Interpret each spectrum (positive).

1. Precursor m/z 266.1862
70.0660:25[C4H8N+] 84.0813:55[C5H10N+] 86.0972:21[C5H12N+] 101.0600:20[C5H9O2+] 130.0862:29[C6H12NO2+] 203.1553:25[C13H19N2+ (loss of CH5NO2)] 213.1385:38[C14H17N2+ (loss of 2 H2O + NH3)] 218.1653:38[C13H20N3+ (loss of CH4O2)] 230.1648:83[C14H20N3+ (loss of 2 H2O)] 231.1491:100[C14H19N2O+ (loss of H2O + NH3)] 247.1437:21 248.1756:46[C14H22N3O+ (loss of H2O)] 249.1592:23[C14H21N2O2+ (loss of NH3)] 266.1869:55[C14H24N3O2+ (precursor)]
Level 4: C14H23N3O2 | [M+H]+. Eluted at 1.2 min.

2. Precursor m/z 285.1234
70.0658:78[C4H8N+] 72.0815:10[C4H10N+] 84.0813:23[C5H10N+] 86.0968:14 101.0600:15[C5H9O2+] 114.0553:100[C5H8NO2+] 130.0653:40[C9H8N+] 144.0809:49[C10H10N+] 170.0601:83[C11H8NO+] 171.0634:7 172.0759:17[C11H10NO+] 184.0790:35 257.1285:9[C15H17N2O2+ (loss of CO)] 285.1240:47[C16H17N2O3+ (precursor)]
Composition C16H17N2O3+; not identified further. Class: Carboxylic acids and derivatives. Confidence 0.99. Eluted at 2.5 min.

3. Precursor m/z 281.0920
70.0659:4 84.0814:5 86.0970:3 120.0810:2 148.1127:2 162.0549:3[C9H8NO2+] 206.1175:2 222.0790:11[C14H10N2O+•] 223.0860:2[C14H11N2O+ (loss of C2H2O2)] 235.0864:1[C15H11N2O+ (loss of CH2O2)] 239.0588:6[C14H9NO3+•] 257.0702:1 263.0830:5[C16H11N2O2+ (loss of H2O)] 281.0921:100[C16H13N2O3+ (precursor)]
C16H13N2O3+; most likely C16H12N2O3 as [M+H]+. No structure assigned. Confidence 0.83. Eluted at 2.7 min.

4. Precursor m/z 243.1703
70.0659:20[C4H8N+] 84.0450:5[C4H6NO+] 84.0813:26[C5H10N+] 86.0969:43[C5H12N+] 106.0654:19[C7H8N+] 110.0715:5 130.0863:100[C6H12NO2+] 133.0319:12 150.0548:4 152.0706:7 180.1020:12[C10H14NO2+ (loss of C2H9NO)] 197.1293:5[C10H17N2O2+ (loss of C2H6O)] 200.0744:11 243.1711:7[C12H23N2O3+ (precursor)]
C12H23N2O3+; most likely C12H22N2O3 as [M+H]+. No structure assigned. Class: Carboxylic acids and derivatives. Confidence 0.92. Eluted at 2.4 min.

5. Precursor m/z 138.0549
55.9352:3 67.0549:3[C5H7+ (loss of C2HNO2)] 80.0500:2[C5H6N+ (loss of C2H2O2)] 93.0578:3[C6H7N+•] 94.0657:25[C6H8N+ (loss of CO2)] 95.0497:8[C6H7O+ (loss of HNCO)] 96.0448:4[C5H6NO+ (loss of C2H2O)] 108.0447:9[C6H6NO+ (loss of CH2O)] 110.0604:5[C6H8NO+ (loss of CO)] 113.9640:3 114.9714:4 120.0445:8[C7H6NO+ (loss of H2O)] 128.9509:5 138.0550:100[C7H8NO2+ (precursor)]
Composition C7H8NO2+; not identified further. Confidence 1.00. Eluted at 0.7 min.

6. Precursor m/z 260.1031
61.0116:13 70.0659:16[C4H8N+] 84.0814:35[C5H10N+] 86.0972:11 101.0602:9[C5H9O2+] 120.0449:39[C7H6NO+] 130.0869:9 141.0658:100[C6H9N2O2+] 158.0603:8[C10H8NO+] 161.0709:12[C9H9N2O+ (loss of C4H5NO2)] 188.0708:13[C11H10NO2+ (loss of C2H4N2O)] 232.0710:11[C11H10N3O3+ (loss of C2H4)] 232.1086:31[C12H14N3O2+ (loss of CO)] 260.1024:59[C13H14N3O3+ (precursor)]
Formula C13H13N3O3 ([M+H]+), rings plus double bonds: 9. No structure assigned. Eluted at 1.3 min.

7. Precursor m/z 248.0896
70.0658:7[C4H8N+] 72.0815:5[C4H10N+] 84.0449:2[C4H6NO+] 84.0814:13[C5H10N+] 86.0969:5[C5H12N+] 120.0809:3[C8H10N+] 154.0862:4[C8H12NO2+ (loss of C3H3NaO2)] 155.1179:2 168.0409:2 200.0918:4[C9H14NO4+ (loss of C2HNa)] 202.0867:2 215.0646:2 230.0795:2[C11H13NNaO3+ (loss of H2O)] 248.0894:100[C11H15NNaO4+ (precursor)]
Composition C11H15NNaO4+; not identified further. This ion alone may not settle the call. Confidence 0.95. Eluted at 2.6 min.

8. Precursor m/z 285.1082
70.0658:9[C4H8N+] 72.0816:10[C4H10N+] 84.0813:47[C5H10N+] 86.0972:6[C5H12N+] 116.0712:7[C5H10NO2+] 130.0866:20[C6H12NO2+] 133.0318:7 134.0964:100[C9H12N+] 167.0334:10[C8H7O4+] 197.1287:35[C10H17N2O2+ (loss of C2O4)] 239.1032:8[C11H15N2O4+ (loss of CH2O2)]
Best formula C12H16N2O6 as [M+H]+; not identified further. Eluted at 1.7 min.

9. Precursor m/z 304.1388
68.0502:14[C4H6N+] 70.0658:33[C4H8N+] 84.0814:71[C5H10N+] 86.0970:31[C5H12N+] 94.0656:63[C6H8N+] 101.0602:17[C5H9O2+] 110.0716:18 112.0760:37[C6H10NO+] 130.0864:76[C6H12NO2+] 132.1021:15[C6H14NO2+] 186.1125:22[C9H16NO3+] 187.0862:14 230.1019:13[C10H16NO5+ (loss of C3H6O2)] 304.1398:100[C13H22NO7+ (precursor)]
Tentative composition C13H22NO7+. Confidence 0.70. Eluted at 0.7 min.

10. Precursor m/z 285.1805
70.0659:27[C4H8N+] 72.0815:10[C4H10N+] 84.0815:64[C5H10N+] 86.0970:32[C5H12N+] 98.0605:13[C5H8NO+] 110.0716:15 120.0806:9[C8H10N+] 126.0915:100[C7H12NO+] 128.1071:14[C7H14NO+] 130.0863:11[C6H12NO2+] 154.0864:9[C8H12NO2+] 239.1747:31[C13H23N2O2+ (loss of CH2O2)] 249.0877:10 285.1825:73[C14H25N2O4+ (precursor)]
C14H25N2O4+; most likely C14H24N2O4 as [M+H]+. No structure assigned. Class: Carboxylic acids and derivatives. Confidence 0.83. Eluted at 0.7 min.
Structure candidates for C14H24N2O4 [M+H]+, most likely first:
- CCC(C)C(NC(=O)C1CCCN(C(C)=O)C1)C(=O)O: 0.14
- other: 0.86

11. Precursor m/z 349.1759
70.0658:15[C4H8N+] 72.0814:7[C4H10N+] 84.0813:20[C5H10N+] 86.0969:13[C5H12N+] 101.0598:4[C5H9O2+] 116.0707:7[C5H10NO2+] 120.0809:5[C8H10N+] 130.0864:5[C6H12NO2+] 140.0703:3[C7H10NO2+] 207.1491:6[C12H19N2O+] 249.1232:18[C13H17N2O3+] 290.1494:5 303.1351:3[C16H19N2O4+ (loss of C2H6O)] 349.1758:100[C18H25N2O5+ (precursor)]
Composition C18H25N2O5+; not identified further. Class: Carboxylic acids and derivatives. Confidence 0.93. Eluted at 2.6 min.

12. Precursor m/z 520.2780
70.0658:100[C4H8N+] 72.0814:10[C4H10N+] 84.0814:19[C5H10N+] 86.0970:55[C5H12N+] 116.0708:16[C5H10NO2+] 130.0878:7 131.1184:11[C6H15N2O+] 279.1334:75 281.0160:6[C9H5N4O7+]
Composition C25H38N5O7+; not identified further. Confidence 0.97. Eluted at 2.3 min.

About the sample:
Source: Rattus norvegicus
Mass spectrometer: Q Exactive
Sample: material: feces; strain: Sprague Dawley; latitude and longitude as deposited: 42.06 N, 87.67 W; treatment: control diet; time: time point 1; extract: methanol-water methanol-water (1:1); method: C18 reverse phase, positive mode, Q Exactive
Data set: ONR Primary - Stool and Plasma
Tags: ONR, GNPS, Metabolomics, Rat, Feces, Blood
